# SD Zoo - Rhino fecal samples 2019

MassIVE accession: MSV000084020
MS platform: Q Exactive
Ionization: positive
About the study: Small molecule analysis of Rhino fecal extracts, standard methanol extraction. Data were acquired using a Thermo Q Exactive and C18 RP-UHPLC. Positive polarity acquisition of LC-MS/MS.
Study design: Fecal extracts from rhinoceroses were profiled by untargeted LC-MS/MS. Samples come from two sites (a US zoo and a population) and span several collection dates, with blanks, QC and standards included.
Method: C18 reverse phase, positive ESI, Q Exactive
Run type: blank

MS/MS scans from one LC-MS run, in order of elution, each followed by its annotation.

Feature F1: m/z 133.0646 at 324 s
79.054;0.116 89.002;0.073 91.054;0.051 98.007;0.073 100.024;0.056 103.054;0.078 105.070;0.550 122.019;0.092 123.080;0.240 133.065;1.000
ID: The ion is C9H9O+. Estimated probability 1.00.
Fragment ions: m/z 79.054 C6H7+ (C3H2O lost) | m/z 91.054 C7H7+ (C2H2O lost) | m/z 103.054 C8H7+ (CH2O lost) | m/z 105.070 C8H9+ (CO lost) | m/z 133.065 precursor

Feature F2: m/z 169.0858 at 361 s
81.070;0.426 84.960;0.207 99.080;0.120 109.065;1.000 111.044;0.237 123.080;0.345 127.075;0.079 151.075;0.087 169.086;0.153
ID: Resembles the [M+H-H2O]+ spectrum of Vanylglycol (COc1cc(C(O)CO)ccc1O, m/z 167.0703); the precursor differs by +H2. Ion formula C9H13O3+. The link is tentative.
Fragment ions: m/z 81.070 C6H9+ (C3H4O3 lost) | m/z 109.065 C7H9O+ (C2H4O2 lost) | m/z 111.044 C6H7O2+ (C3H6O lost) | m/z 123.080 C8H11O+ (CH2O2 lost) | m/z 127.075 C7H11O2+ (C2H2O lost) | m/z 151.075 C9H11O2+ (H2O lost) | m/z 169.086 precursor

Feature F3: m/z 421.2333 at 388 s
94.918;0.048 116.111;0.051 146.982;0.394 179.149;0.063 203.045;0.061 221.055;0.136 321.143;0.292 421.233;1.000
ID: Likely formula C18H39O7P ([M+Na]+, ion C18H39NaO7P+). Class: Organic phosphoric acids and derivatives. Estimated probability 0.99.
Chance of each structure for C18H39O7P [M+Na]+: Tri(butoxyethyl)phosphate, CCCCOCCOP(=O)(OCCOCCCC)OCCOCCCC, p=0.17 | something else, p=0.83
Fragment ions: m/z 146.982 C2H5NaO4P+ | m/z 203.045 C6H13NaO4P+ | m/z 221.055 C6H15NaO5P+ | m/z 321.143 C12H27NaO6P+ | m/z 421.233 precursor

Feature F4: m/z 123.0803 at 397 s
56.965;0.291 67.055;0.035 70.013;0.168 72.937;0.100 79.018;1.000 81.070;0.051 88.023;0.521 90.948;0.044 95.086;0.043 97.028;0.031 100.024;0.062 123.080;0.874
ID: Likely formula C8H10O ([M+H]+, ion C8H11O+). Estimated probability 0.99.
Chance of each structure for C8H10O [M+H]+: 4-Methylbenzyl alcohol, Cc1ccc(CO)cc1, p=0.09 | Benzyl methyl ether, COCc1ccccc1, p=0.06 | 1-Phenylethanol, CC(O)c1ccccc1, p=0.05 | 2-Methylbenzyl alcohol, Cc1ccccc1CO, p=0.05 | 2-Phenylethanol, OCCc1ccccc1, p=0.04 | something else, p=0.71
Fragment ions: m/z 79.018 C5H3O+ (C3H8 lost) | m/z 81.070 C6H9+ (C2H2O lost) | m/z 95.086 C7H11+ (CO lost) | m/z 123.080 precursor

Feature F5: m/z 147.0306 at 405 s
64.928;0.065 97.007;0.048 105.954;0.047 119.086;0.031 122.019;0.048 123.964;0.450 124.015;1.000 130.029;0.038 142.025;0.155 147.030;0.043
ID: No annotation.

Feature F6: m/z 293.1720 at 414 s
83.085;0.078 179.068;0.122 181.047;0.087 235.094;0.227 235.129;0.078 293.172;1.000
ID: The ion is C15H26NaO4+. Estimated probability 0.93.
Chance of each structure for C15H26O4 [M+Na]+: 2-methyl-1,4-dioxacyclohexadecane-5,16-dione, CC1COC(=O)CCCCCCCCCCC(=O)O1, p=0.27 | something else, p=0.73
Fragment ions: m/z 83.085 C6H11+ | m/z 179.068 C8H12NaO3+ | m/z 181.047 C7H10NaO4+ | m/z 235.094 C11H16NaO4+ (C4H10 lost) | m/z 293.172 precursor

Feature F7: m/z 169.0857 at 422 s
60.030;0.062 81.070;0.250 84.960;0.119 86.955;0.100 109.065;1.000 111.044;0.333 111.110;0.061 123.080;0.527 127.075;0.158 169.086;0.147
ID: Likely formula C9H12O3 ([M+H]+, ion C9H13O3+). Estimated probability 0.87.
Chance of each structure for C9H12O3 [M+H]+: 3-methyl-2-(3-oxobutyl)-2H-furan-5-one, CC(=O)CCC1OC(=O)C=C1C, p=0.18 | 3,5-dimethyl-5-(2-oxopropyl)furan-2-one, CC(=O)CC1(C)C=C(C)C(=O)O1, p=0.14 | CC(=O)CCC1=C(C)COC1=O (in silico), p=0.07 | CC(=O)CC1OC(=O)C(C)=C1C (in silico), p=0.03 | something else, p=0.58
Fragment ions: m/z 81.070 C6H9+ (C3H4O3 lost) | m/z 109.065 C7H9O+ (C2H4O2 lost) | m/z 111.044 C6H7O2+ (C3H6O lost) | m/z 123.080 C8H11O+ (CH2O2 lost) | m/z 127.075 C7H11O2+ (C2H2O lost) | m/z 169.086 precursor

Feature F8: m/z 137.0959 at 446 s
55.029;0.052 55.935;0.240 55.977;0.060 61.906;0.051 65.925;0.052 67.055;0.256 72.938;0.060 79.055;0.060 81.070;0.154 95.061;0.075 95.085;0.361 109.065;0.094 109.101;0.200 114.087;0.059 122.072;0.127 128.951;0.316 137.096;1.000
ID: The ion is C9H13O+. Estimated probability 1.00.
Fragment ions: m/z 67.055 C5H7+ (C4H6O lost) | m/z 79.055 C6H7+ (C3H6O lost) | m/z 81.070 C6H9+ (C3H4O lost) | m/z 95.085 C7H11+ (C2H2O lost) | m/z 109.065 C7H9O+ (C2H4 lost) | m/z 109.101 C8H13+ (CO lost) | m/z 122.072 C8H10O+• | m/z 137.096 precursor

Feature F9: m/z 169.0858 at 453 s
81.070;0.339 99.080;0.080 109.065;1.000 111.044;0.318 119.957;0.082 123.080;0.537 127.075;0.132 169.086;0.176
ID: Likely formula C9H12O3 ([M+H]+, ion C9H13O3+). Estimated probability 0.96.
Chance of each structure for C9H12O3 [M+H]+: 3-methyl-2-(3-oxobutyl)-2H-furan-5-one, CC(=O)CCC1OC(=O)C=C1C, p=0.40 | 3,5-dimethyl-5-(2-oxopropyl)furan-2-one, CC(=O)CC1(C)C=C(C)C(=O)O1, p=0.10 | CC(=O)CCC1=C(C)COC1=O (in silico), p=0.05 | something else, p=0.45
Fragment ions: m/z 81.070 C6H9+ (C3H4O3 lost) | m/z 99.080 C6H11O+ (C3H2O2 lost) | m/z 109.065 C7H9O+ (C2H4O2 lost) | m/z 111.044 C6H7O2+ (C3H6O lost) | m/z 123.080 C8H11O+ (CH2O2 lost) | m/z 127.075 C7H11O2+ (C2H2O lost) | m/z 169.086 precursor

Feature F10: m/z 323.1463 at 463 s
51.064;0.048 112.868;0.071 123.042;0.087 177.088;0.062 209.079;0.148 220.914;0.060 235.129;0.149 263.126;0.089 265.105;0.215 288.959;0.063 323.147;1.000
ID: Likely formula C15H24O6 ([M+Na]+, ion C15H24NaO6+). Estimated probability 0.93.
Fragment ions: m/z 123.042 C5H8NaO2+ | m/z 177.088 C9H14NaO2+ | m/z 209.079 C9H14NaO4+ | m/z 263.126 C13H20NaO4+ (C2H4O2 lost) | m/z 265.105 C12H18NaO5+ (C3H6O lost) | m/z 323.147 precursor

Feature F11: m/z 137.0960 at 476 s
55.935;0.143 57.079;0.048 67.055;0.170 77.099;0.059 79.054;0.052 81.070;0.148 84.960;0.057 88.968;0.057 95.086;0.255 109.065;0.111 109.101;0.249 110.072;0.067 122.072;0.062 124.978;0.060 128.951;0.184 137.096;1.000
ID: The ion is C9H13O+. Estimated probability 1.00.
Fragment ions: m/z 67.055 C5H7+ (C4H6O lost) | m/z 79.054 C6H7+ (C3H6O lost) | m/z 81.070 C6H9+ (C3H4O lost) | m/z 95.086 C7H11+ (C2H2O lost) | m/z 109.065 C7H9O+ (C2H4 lost) | m/z 109.101 C8H13+ (CO lost) | m/z 122.072 C8H10O+• | m/z 137.096 precursor

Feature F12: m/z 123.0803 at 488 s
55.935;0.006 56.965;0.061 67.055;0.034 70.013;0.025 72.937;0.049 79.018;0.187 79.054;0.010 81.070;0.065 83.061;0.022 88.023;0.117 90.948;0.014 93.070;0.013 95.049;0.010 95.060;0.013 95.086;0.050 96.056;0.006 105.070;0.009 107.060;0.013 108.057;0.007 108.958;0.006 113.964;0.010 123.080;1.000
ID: Likely formula C8H10O ([M+H]+, ion C8H11O+). Estimated probability 0.97.
Chance of each structure for C8H10O [M+H]+: 4-Methylbenzyl alcohol, Cc1ccc(CO)cc1, p=0.09 | Benzyl methyl ether, COCc1ccccc1, p=0.06 | 1-Phenylethanol, CC(O)c1ccccc1, p=0.05 | 2-Methylbenzyl alcohol, Cc1ccccc1CO, p=0.05 | 2-Phenylethanol, OCCc1ccccc1, p=0.04 | something else, p=0.71
Fragment ions: m/z 67.055 C5H7+ (C3H4O lost) | m/z 79.018 C5H3O+ (C3H8 lost) | m/z 79.054 C6H7+ (C2H4O lost) | m/z 81.070 C6H9+ (C2H2O lost) | m/z 93.070 C7H9+ (CH2O lost) | m/z 95.049 C6H7O+ (C2H4 lost) | m/z 95.086 C7H11+ (CO lost) | m/z 105.070 C8H9+ (H2O lost) | m/z 123.080 precursor

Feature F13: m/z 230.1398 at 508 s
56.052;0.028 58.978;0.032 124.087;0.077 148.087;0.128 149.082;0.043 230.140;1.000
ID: The ion is C12H16N5+. Estimated probability 0.93.
Fragment ions: m/z 124.087 C6H10N3+ | m/z 148.087 C8H10N3+ (C4H6N2 lost) | m/z 149.082 C7H9N4+ (C5H7N lost) | m/z 230.140 precursor

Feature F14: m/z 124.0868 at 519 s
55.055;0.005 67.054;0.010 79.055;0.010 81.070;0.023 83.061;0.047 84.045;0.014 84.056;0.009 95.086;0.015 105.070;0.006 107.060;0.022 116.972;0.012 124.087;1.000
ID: The ion is C6H10N3+. Estimated probability 1.00.
Fragment ions: m/z 55.055 C4H7+ (C2H3N3 lost) | m/z 67.054 C5H7+ (CH3N3 lost) | m/z 83.061 C4H7N2+ (C2H3N lost) | m/z 84.056 C3H6N3+ (C3H4 lost) | m/z 107.060 C6H7N2+ (NH3 lost) | m/z 124.087 precursor

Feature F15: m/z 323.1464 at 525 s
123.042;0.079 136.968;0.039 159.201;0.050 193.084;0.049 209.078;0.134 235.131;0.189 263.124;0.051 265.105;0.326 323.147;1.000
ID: Likely formula C15H24O6 ([M+Na]+, ion C15H24NaO6+). Estimated probability 0.94.
Fragment ions: m/z 123.042 C5H8NaO2+ | m/z 193.084 C9H14NaO3+ | m/z 209.078 C9H14NaO4+ | m/z 235.131 C12H20NaO3+ (C3H4O3 lost) | m/z 265.105 C12H18NaO5+ (C3H6O lost) | m/z 323.147 precursor

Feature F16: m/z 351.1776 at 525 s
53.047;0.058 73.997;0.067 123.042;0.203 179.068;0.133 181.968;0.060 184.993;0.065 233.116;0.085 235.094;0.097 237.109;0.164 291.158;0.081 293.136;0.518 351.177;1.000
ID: Likely formula C17H28O6 ([M+Na]+, ion C17H28NaO6+). Estimated probability 0.92.
Chance of each structure for C17H28O6 [M+Na]+: CC(=O)OC1C2OC(C)(C)OC2CCC12OC(C)(C)OC2(C)C, p=0.12 | CC(C)C=CC1(O)C(C2COC(C)(C)O2)OC2OC(C)(C)OC21, p=0.05 | something else, p=0.83
Fragment ions: m/z 123.042 C5H8NaO2+ | m/z 179.068 C8H12NaO3+ | m/z 235.094 C11H16NaO4+ | m/z 237.109 C11H18NaO4+ | m/z 293.136 C14H22NaO5+ (C3H6O lost) | m/z 351.177 precursor

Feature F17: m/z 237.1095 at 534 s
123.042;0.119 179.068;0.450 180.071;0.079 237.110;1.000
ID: The ion is C11H18NaO4+. Estimated probability 0.93.
Fragment ions: m/z 123.042 C5H8NaO2+ | m/z 179.068 C8H12NaO3+ (C3H6O lost) | m/z 237.110 precursor

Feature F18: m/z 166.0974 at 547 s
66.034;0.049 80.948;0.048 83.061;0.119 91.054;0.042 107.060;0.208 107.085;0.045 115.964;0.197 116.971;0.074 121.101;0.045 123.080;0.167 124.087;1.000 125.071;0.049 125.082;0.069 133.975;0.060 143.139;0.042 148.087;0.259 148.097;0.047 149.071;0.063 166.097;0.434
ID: Likely formula C8H11N3O ([M+H]+, ion C8H12N3O+). Estimated probability 0.93.
Fragment ions: m/z 66.034 C4H4N+ | m/z 83.061 C4H7N2+ (C4H5NO lost) | m/z 91.054 C7H7+ (CH5N3O lost) | m/z 107.060 C6H7N2+ (C2H5NO lost) | m/z 124.087 C6H10N3+ (C2H2O lost) | m/z 125.071 C6H9N2O+ (C2H3N lost) | m/z 148.087 C8H10N3+ (H2O lost) | m/z 149.071 C8H9N2O+ (NH3 lost) | m/z 166.097 precursor

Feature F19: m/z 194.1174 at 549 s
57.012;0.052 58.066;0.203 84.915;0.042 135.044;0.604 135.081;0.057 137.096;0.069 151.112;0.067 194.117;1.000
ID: Likely formula C11H15NO2 ([M+H]+, ion C11H16NO2+). Estimated probability 0.93.
Chance of each structure for C11H15NO2 [M+H]+: 1,3-Benzodioxolylbutanamine, CCC(N)Cc1ccc2c(c1)OCO2, p=0.14 | 3-[[ethyl(methyl)amino]methyl]benzoic acid, CCN(C)Cc1cccc(C(=O)O)c1, p=0.03 | something else, p=0.83
Fragment ions: m/z 58.066 C3H8N+ | m/z 135.044 C8H7O2+ (C3H9N lost) | m/z 135.081 C9H11O+ (C2H5NO lost) | m/z 137.096 C9H13O+ (C2H3NO lost) | m/z 151.112 C10H15O+ (HNCO lost) | m/z 194.117 precursor

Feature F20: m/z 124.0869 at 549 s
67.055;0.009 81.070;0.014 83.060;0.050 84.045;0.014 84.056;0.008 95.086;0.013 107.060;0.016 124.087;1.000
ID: The ion is C6H10N3+. Class: Diazines. Estimated probability 1.00.
Fragment ions: m/z 67.055 C5H7+ (CH3N3 lost) | m/z 83.060 C4H7N2+ (C2H3N lost) | m/z 84.056 C3H6N3+ (C3H4 lost) | m/z 107.060 C6H7N2+ (NH3 lost) | m/z 124.087 precursor

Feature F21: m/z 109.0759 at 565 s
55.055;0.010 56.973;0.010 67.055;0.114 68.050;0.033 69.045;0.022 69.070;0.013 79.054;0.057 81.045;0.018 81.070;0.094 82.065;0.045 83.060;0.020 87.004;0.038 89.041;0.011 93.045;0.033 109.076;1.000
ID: Likely formula C6H8N2 ([M+H]+, ion C6H9N2+). Estimated probability 0.83.
Fragment ions: m/z 55.055 C4H7+ (C2H2N2 lost) | m/z 67.055 C5H7+ (CH2N2 lost) | m/z 68.050 C4H6N+ (C2H3N lost) | m/z 69.045 C3H5N2+ (C3H4 lost) | m/z 69.070 C5H9+ (CN2 lost) | m/z 81.045 C4H5N2+ (C2H4 lost) | m/z 82.065 C5H8N+ (HCN lost) | m/z 83.060 C4H7N2+ (C2H2 lost) | m/z 93.045 C5H5N2+ (CH4 lost) | m/z 109.076 precursor

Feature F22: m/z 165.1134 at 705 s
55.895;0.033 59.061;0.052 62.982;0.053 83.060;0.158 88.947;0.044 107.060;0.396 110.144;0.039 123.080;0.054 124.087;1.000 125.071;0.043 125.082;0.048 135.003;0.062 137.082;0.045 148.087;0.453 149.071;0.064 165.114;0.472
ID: The ion is C8H13N4+. Estimated probability 1.00.
Fragment ions: m/z 59.061 C2H7N2+ | m/z 83.060 C4H7N2+ (C4H6N2 lost) | m/z 107.060 C6H7N2+ (C2H6N2 lost) | m/z 124.087 C6H10N3+ (C2H3N lost) | m/z 125.082 C5H9N4+ (C3H4 lost) | m/z 137.082 C6H9N4+ (C2H4 lost) | m/z 148.087 C8H10N3+ (NH3 lost) | m/z 165.114 precursor

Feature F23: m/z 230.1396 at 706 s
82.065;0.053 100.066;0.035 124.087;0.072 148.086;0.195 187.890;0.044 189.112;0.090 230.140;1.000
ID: The ion is C12H16N5+. Estimated probability 0.99.
Fragment ions: m/z 82.065 C5H8N+ | m/z 124.087 C6H10N3+ | m/z 148.086 C8H10N3+ (C4H6N2 lost) | m/z 230.140 precursor

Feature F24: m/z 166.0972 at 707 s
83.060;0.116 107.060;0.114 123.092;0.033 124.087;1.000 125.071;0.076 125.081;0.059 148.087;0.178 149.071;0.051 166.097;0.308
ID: The ion is C8H12N3O+. Estimated probability 0.99.
Fragment ions: m/z 83.060 C4H7N2+ (C4H5NO lost) | m/z 107.060 C6H7N2+ (C2H5NO lost) | m/z 124.087 C6H10N3+ (C2H2O lost) | m/z 125.071 C6H9N2O+ (C2H3N lost) | m/z 148.087 C8H10N3+ (H2O lost) | m/z 149.071 C8H9N2O+ (NH3 lost) | m/z 166.097 precursor

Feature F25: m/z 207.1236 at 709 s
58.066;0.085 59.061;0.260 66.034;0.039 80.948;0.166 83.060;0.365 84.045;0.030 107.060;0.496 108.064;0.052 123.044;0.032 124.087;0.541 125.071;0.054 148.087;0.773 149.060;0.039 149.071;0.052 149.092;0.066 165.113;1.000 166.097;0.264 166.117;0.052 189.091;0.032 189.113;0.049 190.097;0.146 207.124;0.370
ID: Likely formula C10H14N4O ([M+H]+, ion C10H15N4O+). Estimated probability 0.97.
Fragment ions: m/z 58.066 C3H8N+ | m/z 59.061 C2H7N2+ | m/z 83.060 C4H7N2+ | m/z 107.060 C6H7N2+ | m/z 124.087 C6H10N3+ (C4H5NO lost) | m/z 125.071 C6H9N2O+ (C4H6N2 lost) | m/z 148.087 C8H10N3+ (C2H5NO lost) | m/z 149.071 C8H9N2O+ (C2H6N2 lost) | m/z 165.113 C8H13N4+ (C2H2O lost) | m/z 166.097 C8H12N3O+ (C2H3N lost) | m/z 189.113 C10H13N4+ (H2O lost) | m/z 190.097 C10H12N3O+ (NH3 lost) | m/z 207.124 precursor
